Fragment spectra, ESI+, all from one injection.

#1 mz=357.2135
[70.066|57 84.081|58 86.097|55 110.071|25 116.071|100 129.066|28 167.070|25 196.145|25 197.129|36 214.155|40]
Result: C16H29N4O5+; most likely C16H28N4O5 as [M+H]+. No structure assigned. Class: Carboxylic acids and derivatives. Retention time: 80 s.
Chance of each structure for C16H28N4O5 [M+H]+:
  0.14 Gln-Ile-Pro, CCC(C)C(NC(=O)C(N)CCC(N)=O)C(=O)N1CCCC1C(=O)O
  0.08 Gln-Leu-Pro, CC(C)CC(NC(=O)C(N)CCC(N)=O)C(=O)N1CCCC1C(=O)O
  0.78 none of these
Assigned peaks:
  m/z 70.066 C4H8N+
  m/z 84.081 C5H10N+
  m/z 86.097 C5H12N+
  m/z 110.071 C5H8N3+
  m/z 116.071 C5H10NO2+
  m/z 129.066 C5H9N2O2+
  m/z 167.070 C9H11O3+
  m/z 196.145 C10H18N3O+
  m/z 197.129 C10H17N2O2+
  m/z 214.155 C10H20N3O2+

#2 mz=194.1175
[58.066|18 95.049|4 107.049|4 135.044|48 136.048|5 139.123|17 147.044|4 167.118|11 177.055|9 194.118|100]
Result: C11H16NO2+; most likely C11H15NO2 as [M+H]+. No structure assigned. Retention time: 80 s.
Assigned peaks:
  m/z 58.066 C3H8N+
  m/z 95.049 C6H7O+ (C5H9NO lost)
  m/z 107.049 C7H7O+ (C4H9NO lost)
  m/z 135.044 C8H7O2+ (C3H9N lost)
  m/z 194.118 precursor

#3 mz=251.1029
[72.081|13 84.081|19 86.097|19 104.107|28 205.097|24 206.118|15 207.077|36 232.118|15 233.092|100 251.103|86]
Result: Composition C12H15N2O4+; not identified further. Retention time: 85 s.
Assigned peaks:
  m/z 72.081 C4H10N+
  m/z 84.081 C5H10N+
  m/z 205.097 C11H13N2O2+ (CH2O2 lost)
  m/z 207.077 C10H11N2O3+ (C2H4O lost)
  m/z 233.092 C12H13N2O3+ (H2O lost)
  m/z 251.103 precursor

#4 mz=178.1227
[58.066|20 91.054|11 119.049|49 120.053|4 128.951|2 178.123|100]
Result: Composition C11H16NO+; not identified further. Retention time: 86 s.
Chance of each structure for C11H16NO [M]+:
  0.34 (3-formylphenyl)methyl-trimethylazanium, C[N+](C)(C)Cc1cccc(C=O)c1
  0.27 (2-formylphenyl)methyl-trimethylazanium, C[N+](C)(C)Cc1ccccc1C=O
  0.16 trimethyl(phenacyl)azanium, C[N+](C)(C)CC(=O)c1ccccc1
  0.04 (4-formylphenyl)methyl-trimethylazanium, C[N+](C)(C)Cc1ccc(C=O)cc1
  0.19 none of these
Assigned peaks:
  m/z 58.066 C3H8N+
  m/z 91.054 C7H7+ (C4H9NO lost)
  m/z 119.049 C8H7O+ (C3H9N lost)
  m/z 178.123 precursor

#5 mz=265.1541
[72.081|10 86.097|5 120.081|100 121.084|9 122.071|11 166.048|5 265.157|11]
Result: C14H20N2O3, seen as [M+H]+. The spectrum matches Phenylalanylvaline, CC(C)C(NC(=O)C(N)Cc1ccccc1)C(=O)O (MSI level 2). Retention time: 87 s.
Assigned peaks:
  m/z 72.081 C4H10N+ valine immonium
  m/z 86.097 C5H12N+
  m/z 120.081 C8H10N+ phenylalanine immonium
  m/z 265.157 precursor

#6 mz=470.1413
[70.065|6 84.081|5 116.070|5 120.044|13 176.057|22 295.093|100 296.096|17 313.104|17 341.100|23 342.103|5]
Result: C20H20N7O7+; most likely C20H19N7O7 as [M+H]+. No structure assigned. Class: Carboxylic acids and derivatives. Retention time: 90 s.
Chance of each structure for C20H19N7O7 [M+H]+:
  0.45 N=c1nc(O)c2nc(CN(C=O)c3ccc(C(=O)NC(CCC(=O)O)C(=O)O)cc3)cnc2[nH]1
  0.55 none of these
Assigned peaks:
  m/z 70.065 C4H8N+
  m/z 84.081 C5H10N+
  m/z 116.070 C5H10NO2+
  m/z 120.044 C7H6NO+
  m/z 176.057 C7H6N5O+
  m/z 341.100 C15H13N6O4+

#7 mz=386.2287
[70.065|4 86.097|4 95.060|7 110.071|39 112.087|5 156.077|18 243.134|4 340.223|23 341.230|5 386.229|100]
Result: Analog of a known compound (CCCCCC(C)NC(Cc1cnc[nH]1)C(=O)O); mass difference +132.0423, +C5H8O4. (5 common, 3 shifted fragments) Ion C18H32N3O6+, neutral C18H31N3O6. Treat the relationship as a lead only. Retention time: 92 s.
Assigned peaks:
  m/z 95.060 C5H7N2+
  m/z 110.071 C5H8N3+
  m/z 112.087 C5H10N3+
  m/z 156.077 C6H10N3O2+
  m/z 340.223 C17H30N3O4+ (CH2O2 lost)
  m/z 386.229 precursor

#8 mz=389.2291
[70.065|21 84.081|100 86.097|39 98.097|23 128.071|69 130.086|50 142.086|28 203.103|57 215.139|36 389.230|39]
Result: C18H33N2O7+; most likely C18H32N2O7 as [M+H]+. No structure assigned. Retention time: 97 s.
Assigned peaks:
  m/z 70.065 C4H8N+
  m/z 84.081 C5H10N+
  m/z 86.097 C5H12N+
  m/z 98.097 C6H12N+
  m/z 128.071 C6H10NO2+
  m/z 130.086 C6H12NO2+
  m/z 142.086 C7H12NO2+
  m/z 203.103 C8H15N2O4+
  m/z 215.139 C10H19N2O3+
  m/z 389.230 precursor

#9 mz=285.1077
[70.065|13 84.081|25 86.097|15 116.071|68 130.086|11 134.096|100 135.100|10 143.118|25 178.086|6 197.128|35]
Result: Ion C12H17N2O6+; neutral C12H16N2O6, RDBE 6; structure open. Retention time: 98 s.
Assigned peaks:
  m/z 70.065 C4H8N+
  m/z 84.081 C5H10N+
  m/z 86.097 C5H12N+
  m/z 116.071 C5H10NO2+
  m/z 130.086 C6H12NO2+
  m/z 134.096 C9H12N+
  m/z 178.086 C10H12NO2+
  m/z 197.128 C10H17N2O2+ (C2O4 lost)

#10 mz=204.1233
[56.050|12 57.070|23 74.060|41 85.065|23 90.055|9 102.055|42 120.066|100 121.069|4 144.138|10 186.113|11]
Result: Composition C9H18NO4+; not identified further. Class: Carboxylic acids and derivatives. Retention time: 98 s.
Assigned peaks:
  m/z 56.050 C3H6N+
  m/z 57.070 C4H9+
  m/z 74.060 C3H8NO+
  m/z 85.065 C5H9O+
  m/z 90.055 C3H8NO2+
  m/z 102.055 C4H8NO2+
  m/z 120.066 C4H10NO3+ (C5H8O lost)
  m/z 186.113 C9H16NO3+ (H2O lost)

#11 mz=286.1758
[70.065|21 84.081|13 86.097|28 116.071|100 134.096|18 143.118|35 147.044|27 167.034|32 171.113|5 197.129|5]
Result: C13H24N3O4+; most likely C13H23N3O4 as [M+H]+. No structure assigned. Retention time: 100 s.
Chance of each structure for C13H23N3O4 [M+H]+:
  0.24 Gly-Ile-Pro, CCC(C)C(NC(=O)CN)C(=O)N1CCCC1C(=O)O
  0.76 none of these
Assigned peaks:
  m/z 70.065 C4H8N+
  m/z 84.081 C5H10N+
  m/z 86.097 C5H12N+
  m/z 116.071 C5H10NO2+
  m/z 134.096 C9H12N+
  m/z 143.118 C7H15N2O+
  m/z 147.044 C9H7O2+
  m/z 171.113 C8H15N2O2+
  m/z 197.129 C10H17N2O2+ (C3H7NO2 lost)

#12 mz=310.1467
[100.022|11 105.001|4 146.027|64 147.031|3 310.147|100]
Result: Formula C16H23NO3S ([M+H]+), rings plus double bonds: 6. No structure assigned. Retention time: 101 s.
Assigned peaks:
  m/z 100.022 C4H6NS+
  m/z 105.001 C3H5O2S+
  m/z 146.027 C5H8NO2S+
  m/z 310.147 precursor

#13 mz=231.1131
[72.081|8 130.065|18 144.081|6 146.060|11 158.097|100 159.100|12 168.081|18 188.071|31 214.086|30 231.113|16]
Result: Tetrahydroharman-3-carboxylic acid, C13H14N2O2, [M+H]+, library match (level 2). SMILES C1c2c([nH]c3ccccc23)C(C)NC1C(=O)O. Retention time: 101 s.
Assigned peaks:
  m/z 130.065 C9H8N+ indolylmethyl (quinolinium)
  m/z 144.081 C10H10N+ (C3H5NO2 lost)
  m/z 146.060 C9H8NO+ (C4H7NO lost)
  m/z 158.097 C11H12N+ (C2H3NO2 lost)
  m/z 168.081 C12H10N+ (CH5NO2 lost)
  m/z 188.071 C11H10NO2+ (C2H5N lost)
  m/z 214.086 C13H12NO2+ (NH3 lost)
  m/z 231.113 precursor

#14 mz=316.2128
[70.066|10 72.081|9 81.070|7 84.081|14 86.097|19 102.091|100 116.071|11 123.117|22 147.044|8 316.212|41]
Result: C16H30NO5+; most likely C16H29NO5 as [M+H]+. No structure assigned. Class: Fatty Acyls. Retention time: 104 s.
Chance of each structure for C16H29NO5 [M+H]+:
  0.10 COC(=O)CCC(=O)OCCN1C(C)(C)CC(O)CC1(C)C
  0.04 CC1(C)CC(OC(=O)CCCC(=O)O)CC(C)(C)N1CCO (in silico)
  0.04 COC(=O)CCC(=O)OC1CC(C)(C)N(CCO)C(C)(C)C1 (in silico)
  0.82 none of these
Assigned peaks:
  m/z 70.066 C4H8N+
  m/z 72.081 C4H10N+
  m/z 81.070 C6H9+
  m/z 84.081 C5H10N+
  m/z 86.097 C5H12N+
  m/z 102.091 C5H12NO+
  m/z 116.071 C5H10NO2+
  m/z 123.117 C9H15+
  m/z 147.044 C9H7O2+
  m/z 316.212 precursor

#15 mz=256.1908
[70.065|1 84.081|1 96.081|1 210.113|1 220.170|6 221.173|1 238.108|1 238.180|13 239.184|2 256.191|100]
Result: C14H26NO3+; most likely C14H25NO3 as [M+H]+. No structure assigned. Retention time: 105 s.
Assigned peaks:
  m/z 70.065 C4H8N+
  m/z 84.081 C5H10N+
  m/z 96.081 C6H10N+
  m/z 220.170 C14H22NO+ (2 H2O lost)
  m/z 238.180 C14H24NO2+ (H2O lost)
  m/z 256.191 precursor

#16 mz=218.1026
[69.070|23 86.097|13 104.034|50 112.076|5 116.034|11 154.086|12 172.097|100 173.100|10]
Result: C9H16NO5+; most likely C9H15NO5 as [M+H]+. No structure assigned. Class: Carboxylic acids and derivatives. Retention time: 110 s.
Chance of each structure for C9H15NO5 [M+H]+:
  0.19 2-[(2-carboxyacetyl)amino]-3-methylpentanoic acid, CCC(C)C(NC(=O)CC(=O)O)C(=O)O (in silico)
  0.81 none of these
Assigned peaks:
  m/z 69.070 C5H9+
  m/z 86.097 C5H12N+
  m/z 104.034 C3H6NO3+
  m/z 112.076 C6H10NO+
  m/z 116.034 C4H6NO3+
  m/z 154.086 C8H12NO2+ (CH2O2 + H2O lost)
  m/z 172.097 C8H14NO3+ (CH2O2 lost)

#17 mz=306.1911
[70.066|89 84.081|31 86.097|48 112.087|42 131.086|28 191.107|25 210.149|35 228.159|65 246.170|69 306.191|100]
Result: C14H28NO6+; most likely C14H27NO6 as [M+H]+. No structure assigned. Retention time: 111 s.
Assigned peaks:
  m/z 70.066 C4H8N+
  m/z 84.081 C5H10N+
  m/z 86.097 C5H12N+
  m/z 131.086 C10H11+
  m/z 191.107 C12H15O2+
  m/z 210.149 C12H20NO2+ (C2H8O4 lost)
  m/z 228.159 C12H22NO3+ (C2H6O3 lost)
  m/z 246.170 C12H24NO4+ (C2H4O2 lost)
  m/z 306.191 precursor

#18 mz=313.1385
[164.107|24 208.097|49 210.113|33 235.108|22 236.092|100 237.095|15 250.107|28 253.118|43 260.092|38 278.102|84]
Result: Composition C14H21N2O6+; not identified further. Class: Carboxylic acids and derivatives. Retention time: 113 s.
Assigned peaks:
  m/z 164.107 C10H14NO+
  m/z 208.097 C11H14NO3+
  m/z 210.113 C11H16NO3+
  m/z 235.108 C12H15N2O3+ (C2H6O3 lost)
  m/z 236.092 C12H14NO4+ (C2H7NO2 lost)
  m/z 250.107 C13H16NO4+ (CH5NO2 lost)
  m/z 253.118 C12H17N2O4+ (C2H4O2 lost)
  m/z 260.092 C14H14NO4+ (2 H2O + NH3 lost)
  m/z 278.102 C14H16NO5+ (H2O + NH3 lost)

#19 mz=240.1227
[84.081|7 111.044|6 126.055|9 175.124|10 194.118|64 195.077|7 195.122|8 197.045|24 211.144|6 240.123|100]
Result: C12H18NO4+; most likely C12H17NO4 as [M+H]+. No structure assigned. Retention time: 114 s.
Assigned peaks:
  m/z 84.081 C5H10N+
  m/z 111.044 C6H7O2+
  m/z 126.055 C6H8NO2+
  m/z 194.118 C11H16NO2+ (CH2O2 lost)
  m/z 240.123 precursor

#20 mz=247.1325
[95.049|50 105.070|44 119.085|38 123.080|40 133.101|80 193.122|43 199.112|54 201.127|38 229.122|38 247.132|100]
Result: Composition C15H19O3+; not identified further. Retention time: 120 s.
Assigned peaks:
  m/z 95.049 C6H7O+
  m/z 105.070 C8H9+
  m/z 119.085 C9H11+
  m/z 123.080 C8H11O+
  m/z 133.101 C10H13+
  m/z 193.122 C12H17O2+ (C3H2O lost)
  m/z 199.112 C14H15O+ (CH4O2 lost)
  m/z 201.127 C14H17O+ (CH2O2 lost)
  m/z 229.122 C15H17O2+ (H2O lost)
  m/z 247.132 precursor

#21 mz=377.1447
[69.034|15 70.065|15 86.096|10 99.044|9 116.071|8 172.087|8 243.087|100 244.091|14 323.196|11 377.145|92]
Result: C17H20N4O6, [M+H]+: Riboflavin or an isomer (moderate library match). C(C(O)C(O)C(O)CO)n1c2nc(=O)[nH]c(=O)c-2nc2cc(C)c(C)cc21. Retention time: 120 s.
Assigned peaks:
  m/z 69.034 C4H5O+
  m/z 99.044 C5H7O2+
  m/z 172.087 C10H10N3+
  m/z 377.145 precursor

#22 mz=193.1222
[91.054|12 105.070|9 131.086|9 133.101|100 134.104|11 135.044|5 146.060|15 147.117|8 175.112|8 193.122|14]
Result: Composition C12H17O2+; not identified further. Retention time: 124 s.
Chance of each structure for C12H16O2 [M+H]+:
  0.22 CC(=O)OC1CC2CC1C1CC=CC21
  0.06 C=C(C)C1C=CC2(C)OC(=O)CC2C1
  0.72 none of these
Assigned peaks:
  m/z 91.054 C7H7+
  m/z 105.070 C8H9+ (C4H8O2 lost)
  m/z 131.086 C10H11+ (C2H6O2 lost)
  m/z 133.101 C10H13+ (C2H4O2 lost)
  m/z 135.044 C8H7O2+ (C4H10 lost)
  m/z 147.117 C11H15+ (CH2O2 lost)
  m/z 175.112 C12H15O+ (H2O lost)
  m/z 193.122 precursor

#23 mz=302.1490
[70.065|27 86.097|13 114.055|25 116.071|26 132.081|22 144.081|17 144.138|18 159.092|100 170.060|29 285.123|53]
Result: trp-pro, NC(Cc1c[nH]c2ccccc12)C(=O)N1CCCC1C(=O)O or a close isomer (C16H19N3O3, [M+H]+). Retention time: 124 s.
Chance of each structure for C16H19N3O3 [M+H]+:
  0.91 trp-pro, NC(Cc1c[nH]c2ccccc12)C(=O)N1CCCC1C(=O)O
  0.09 none of these
Assigned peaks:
  m/z 70.065 C4H8N+
  m/z 86.097 C5H12N+
  m/z 114.055 C5H8NO2+
  m/z 116.071 C5H10NO2+
  m/z 132.081 C9H10N+
  m/z 144.081 C10H10N+
  m/z 159.092 C10H11N2+
  m/z 170.060 C11H8NO+
  m/z 285.123 C16H17N2O3+ (NH3 lost)

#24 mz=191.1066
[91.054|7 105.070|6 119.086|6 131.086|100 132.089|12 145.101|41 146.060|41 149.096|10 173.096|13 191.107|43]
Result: Composition C12H15O2+; not identified further. Possibly formed in the source. Retention time: 126 s.
Assigned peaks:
  m/z 91.054 C7H7+
  m/z 105.070 C8H9+ (C4H6O2 lost)
  m/z 119.086 C9H11+ (C3H4O2 lost)
  m/z 131.086 C10H11+ (C2H4O2 lost)
  m/z 145.101 C11H13+ (CH2O2 lost)
  m/z 149.096 C10H13O+ (C2H2O lost)
  m/z 173.096 C12H13O+ (H2O lost)
  m/z 191.107 precursor

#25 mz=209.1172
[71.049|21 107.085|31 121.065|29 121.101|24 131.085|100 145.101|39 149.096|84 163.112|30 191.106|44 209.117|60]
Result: Composition C12H17O3+; not identified further. Retention time: 126 s.
Assigned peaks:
  m/z 71.049 C4H7O+
  m/z 107.085 C8H11+
  m/z 121.065 C8H9O+ (C4H8O2 lost)
  m/z 121.101 C9H13+ (C3H4O3 lost)
  m/z 131.085 C10H11+ (C2H6O3 lost)
  m/z 145.101 C11H13+ (CH2O2 + H2O lost)
  m/z 149.096 C10H13O+ (C2H4O2 lost)
  m/z 163.112 C11H15O+ (CH2O2 lost)
  m/z 191.106 C12H15O2+ (H2O lost)
  m/z 209.117 precursor

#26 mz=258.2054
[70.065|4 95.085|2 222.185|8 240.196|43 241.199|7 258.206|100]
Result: C14H28NO3+; most likely C14H27NO3 as [M+H]+. No structure assigned. Retention time: 130 s.
Chance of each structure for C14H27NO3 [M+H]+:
  0.21 CC1NC(CCCCCCCC(=O)O)CCC1O
  0.79 none of these
Assigned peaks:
  m/z 70.065 C4H8N+
  m/z 95.085 C7H11+
  m/z 222.185 C14H24NO+ (2 H2O lost)
  m/z 240.196 C14H26NO2+ (H2O lost)
  m/z 258.206 precursor

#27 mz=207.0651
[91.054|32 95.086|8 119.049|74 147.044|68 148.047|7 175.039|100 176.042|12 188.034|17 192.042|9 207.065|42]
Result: Composition C11H11O4+; not identified further. Retention time: 132 s.
Assigned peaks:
  m/z 91.054 C7H7+
  m/z 119.049 C8H7O+ (C3H4O3 lost)
  m/z 147.044 C9H7O2+ (C2H4O2 lost)
  m/z 175.039 C10H7O3+ (CH4O lost)
  m/z 207.065 precursor

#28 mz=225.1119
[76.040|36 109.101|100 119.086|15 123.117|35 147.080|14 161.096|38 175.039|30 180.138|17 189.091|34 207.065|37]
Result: Composition C12H17O4+; not identified further. Retention time: 136 s.
Chance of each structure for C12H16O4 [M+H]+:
  0.23 CC12CCC(C(=C(O)C(=O)O)C1=O)C2(C)C
  0.05 CC1(C)C2CCC1(C)C1(O)C(=O)OC(=O)C21
  0.72 none of these
Assigned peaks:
  m/z 109.101 C8H13+
  m/z 119.086 C9H11+
  m/z 123.117 C9H15+
  m/z 147.080 C10H11O+ (C2H6O3 lost)
  m/z 161.096 C11H13O+ (CH2O2 + H2O lost)
  m/z 189.091 C12H13O2+ (2 H2O lost)

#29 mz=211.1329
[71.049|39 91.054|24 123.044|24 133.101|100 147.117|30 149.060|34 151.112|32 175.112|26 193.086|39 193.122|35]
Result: C12H19O3+; most likely C12H18O3 as [M+H]+. No structure assigned. Retention time: 139 s.
Assigned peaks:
  m/z 71.049 C4H7O+
  m/z 91.054 C7H7+
  m/z 123.044 C7H7O2+ (C5H12O lost)
  m/z 133.101 C10H13+ (C2H6O3 lost)
  m/z 147.117 C11H15+ (CH2O2 + H2O lost)
  m/z 149.060 C9H9O2+ (C3H10O lost)
  m/z 151.112 C10H15O+ (C2H4O2 lost)
  m/z 175.112 C12H15O+ (2 H2O lost)
  m/z 193.122 C12H17O2+ (H2O lost)

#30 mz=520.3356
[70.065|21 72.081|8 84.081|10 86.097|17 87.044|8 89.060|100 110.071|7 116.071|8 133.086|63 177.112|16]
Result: Composition C22H50NO12+; not identified further. Retention time: 142 s.
Assigned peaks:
  m/z 87.044 C4H7O2+
  m/z 89.060 C4H9O2+
  m/z 133.086 C6H13O3+
  m/z 177.112 C8H17O4+

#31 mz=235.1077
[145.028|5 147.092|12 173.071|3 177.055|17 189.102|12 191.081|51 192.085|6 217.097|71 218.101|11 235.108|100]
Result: Composition C12H15N2O3+; not identified further. Retention time: 144 s.
Assigned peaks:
  m/z 145.028 C9H5O2+ (C3H10N2O lost)
  m/z 147.092 C9H11N2+ (C3H4O3 lost)
  m/z 173.071 C10H9N2O+ (C2H6O2 lost)
  m/z 177.055 C10H9O3+ (C2H6N2 lost)
  m/z 189.102 C11H13N2O+ (CH2O2 lost)
  m/z 191.081 C10H11N2O2+ (C2H4O lost)
  m/z 217.097 C12H13N2O2+ (H2O lost)
  m/z 235.108 precursor

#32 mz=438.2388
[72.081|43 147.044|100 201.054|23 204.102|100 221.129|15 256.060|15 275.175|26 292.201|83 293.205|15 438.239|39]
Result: Formula C25H31N3O4, ion [M+H]+. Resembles Dicoumaroyl Spermidine (O=C(C=Cc1ccc(O)cc1)NCCCCNCCCNC(=O)C=Cc1ccc(O)cc1) but not peak for peak; possibly an isomer. Retention time: 145 s.
Assigned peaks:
  m/z 72.081 C4H10N+
  m/z 147.044 C9H7O2+
  m/z 204.102 C12H14NO2+
  m/z 221.129 C12H17N2O2+
  m/z 275.175 C16H23N2O2+
  m/z 292.201 C16H26N3O2+
  m/z 438.239 precursor

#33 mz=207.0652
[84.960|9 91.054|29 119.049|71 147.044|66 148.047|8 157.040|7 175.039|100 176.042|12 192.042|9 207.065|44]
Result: Composition C11H11O4+; not identified further. Retention time: 154 s.
Assigned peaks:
  m/z 91.054 C7H7+
  m/z 119.049 C8H7O+ (C3H4O3 lost)
  m/z 147.044 C9H7O2+ (C2H4O2 lost)
  m/z 175.039 C10H7O3+ (CH4O lost)
  m/z 207.065 precursor

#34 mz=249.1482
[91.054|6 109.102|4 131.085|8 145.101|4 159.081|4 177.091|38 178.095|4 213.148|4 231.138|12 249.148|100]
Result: Composition C15H21O3+; not identified further. Retention time: 158 s.
Assigned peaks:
  m/z 91.054 C7H7+
  m/z 109.102 C8H13+
  m/z 131.085 C10H11+
  m/z 145.101 C11H13+
  m/z 159.081 C11H11O+ (C4H10O2 lost)
  m/z 177.091 C11H13O2+ (C4H8O lost)
  m/z 231.138 C15H19O2+ (H2O lost)
  m/z 249.148 precursor

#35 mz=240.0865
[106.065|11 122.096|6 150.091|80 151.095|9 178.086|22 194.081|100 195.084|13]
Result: C11H14NO5+; most likely C11H13NO5 as [M+H]+. No structure assigned. Retention time: 162 s.
Assigned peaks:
  m/z 106.065 C7H8N+
  m/z 122.096 C8H12N+
  m/z 150.091 C9H12NO+ (C2H2O4 lost)
  m/z 178.086 C10H12NO2+ (CH2O3 lost)
  m/z 194.081 C10H12NO3+ (CH2O2 lost)

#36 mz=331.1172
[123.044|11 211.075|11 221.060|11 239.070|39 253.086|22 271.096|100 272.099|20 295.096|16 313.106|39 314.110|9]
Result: Composition C18H19O6+; not identified further. Retention time: 163 s.
Assigned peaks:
  m/z 123.044 C7H7O2+
  m/z 211.075 C14H11O2+
  m/z 221.060 C15H9O2+
  m/z 239.070 C15H11O3+ (C3H8O3 lost)
  m/z 253.086 C16H13O3+ (C2H6O3 lost)
  m/z 271.096 C16H15O4+ (C2H4O2 lost)
  m/z 295.096 C18H15O4+ (2 H2O lost)
  m/z 313.106 C18H17O5+ (H2O lost)

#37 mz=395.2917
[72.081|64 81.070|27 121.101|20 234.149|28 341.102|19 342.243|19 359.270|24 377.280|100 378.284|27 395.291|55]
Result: C22H39N2O4+; most likely C22H38N2O4 as [M+H]+. No structure assigned. Retention time: 168 s.
Assigned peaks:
  m/z 72.081 C4H10N+
  m/z 81.070 C6H9+
  m/z 121.101 C9H13+
  m/z 234.149 C14H20NO2+
  m/z 342.243 C22H32NO2+ (2 H2O + NH3 lost)
  m/z 359.270 C22H35N2O2+ (2 H2O lost)
  m/z 377.280 C22H37N2O3+ (H2O lost)
  m/z 395.291 precursor

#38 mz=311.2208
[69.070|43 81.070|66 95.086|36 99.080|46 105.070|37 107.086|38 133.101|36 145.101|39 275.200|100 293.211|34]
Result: Precursor ion composition C18H31O4+; no structure assigned. Retention time: 171 s.
Assigned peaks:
  m/z 69.070 C5H9+
  m/z 81.070 C6H9+
  m/z 95.086 C7H11+
  m/z 99.080 C6H11O+
  m/z 105.070 C8H9+
  m/z 107.086 C8H11+
  m/z 133.101 C10H13+
  m/z 145.101 C11H13+
  m/z 275.200 C18H27O2+ (2 H2O lost)
  m/z 293.211 C18H29O3+ (H2O lost)

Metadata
Species: Mus musculus
Instrument: Q Exactive
Preparation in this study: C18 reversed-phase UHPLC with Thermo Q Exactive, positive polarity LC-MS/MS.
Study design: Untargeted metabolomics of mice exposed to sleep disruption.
Strain: C57BL/6N
Method: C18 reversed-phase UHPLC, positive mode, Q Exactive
Treatment: sleep disruption (group not specified)
Study: ONR MouseStudy
